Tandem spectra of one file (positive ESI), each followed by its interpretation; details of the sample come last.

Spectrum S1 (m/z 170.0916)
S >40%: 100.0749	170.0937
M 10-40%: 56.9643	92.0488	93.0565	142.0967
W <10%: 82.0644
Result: Likely formula C7H11N3O2 ([M+H]+, ion C7H12N3O2+). Retention 3.3 min.
Assigned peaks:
  82.0644 C5H8N+ (loss of C2H4N2O2)
  92.0488 C6H6N+ (loss of CH6N2O2)
  93.0565 C6H7N+•
  100.0749 C5H10NO+ (loss of C2H2N2O)
  142.0967 C6H12N3O+ (loss of CO)

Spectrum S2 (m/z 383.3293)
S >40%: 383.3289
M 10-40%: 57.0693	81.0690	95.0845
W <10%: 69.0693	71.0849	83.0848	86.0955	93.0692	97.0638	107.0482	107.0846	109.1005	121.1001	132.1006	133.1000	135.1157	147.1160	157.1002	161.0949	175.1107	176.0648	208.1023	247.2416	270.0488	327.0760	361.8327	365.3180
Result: Level 4: C27H43O+. Retention 3.3 min.
Assigned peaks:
  57.0693 C4H9+
  69.0693 C5H9+
  71.0849 C5H11+
  81.0690 C6H9+
  83.0848 C6H11+
  93.0692 C7H9+
  95.0845 C7H11+
  97.0638 C6H9O+
  107.0482 C7H7O+
  107.0846 C8H11+
  109.1005 C8H13+
  121.1001 C9H13+
  133.1000 C10H13+
  135.1157 C10H15+
  147.1160 C11H15+
  157.1002 C12H13+
  161.0949 C11H13O+
  175.1107 C12H15O+
  365.3180 C27H41+ (loss of H2O)
  383.3289 C27H43O+ precursor

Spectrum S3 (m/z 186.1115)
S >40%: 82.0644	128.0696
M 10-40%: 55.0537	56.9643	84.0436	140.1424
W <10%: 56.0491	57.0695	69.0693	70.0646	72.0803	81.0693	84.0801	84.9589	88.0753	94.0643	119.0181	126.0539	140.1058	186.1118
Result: Likely formula C9H15NO3 ([M+H]+, ion C9H16NO3+). Retention 3.3 min.
Possible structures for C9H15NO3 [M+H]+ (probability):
  0.15 CC(=O)CC(C)NC1CCOC1=O (in silico)
  0.03 CC(=O)CCN1CCCC1C(=O)O (in silico)
  0.82 not listed
Assigned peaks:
  55.0537 C4H7+ (loss of C5H9NO3)
  56.0491 C3H6N+ (loss of C6H10O3)
  57.0695 C4H9+ (loss of C5H7NO3)
  69.0693 C5H9+ (loss of C4H7NO3)
  70.0646 C4H8N+ (loss of C5H8O3)
  72.0803 C4H10N+ (loss of C5H6O3)
  81.0693 C6H9+ (loss of C3H7NO3)
  82.0644 C5H8N+ (loss of C4H8O3)
  84.0436 C4H6NO+ (loss of C5H10O2)
  84.0801 C5H10N+ (loss of C4H6O3)
  88.0753 C4H10NO+ (loss of C5H6O2)
  94.0643 C6H8N+ (loss of C3H8O3)
  126.0539 C6H8NO2+ (loss of C3H8O)
  128.0696 C6H10NO2+ (loss of C3H6O)
  140.1058 C8H14NO+ (loss of CH2O2)
  186.1118 C9H16NO3+ precursor

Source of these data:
Source: Homo sapiens
Acquired on: Orbitrap Fusion Lumos
Preparation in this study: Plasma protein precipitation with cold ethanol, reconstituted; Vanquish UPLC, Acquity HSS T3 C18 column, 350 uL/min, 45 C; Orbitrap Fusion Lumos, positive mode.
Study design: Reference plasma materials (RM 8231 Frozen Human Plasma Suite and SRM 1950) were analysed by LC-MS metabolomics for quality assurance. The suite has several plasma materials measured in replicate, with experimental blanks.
Group: suite 1 material A
Extract: cold ethanol protein precipitation
Method: C18 HSS T3, positive mode
Material: plasma (NIST RM 8231 suite)
Dataset: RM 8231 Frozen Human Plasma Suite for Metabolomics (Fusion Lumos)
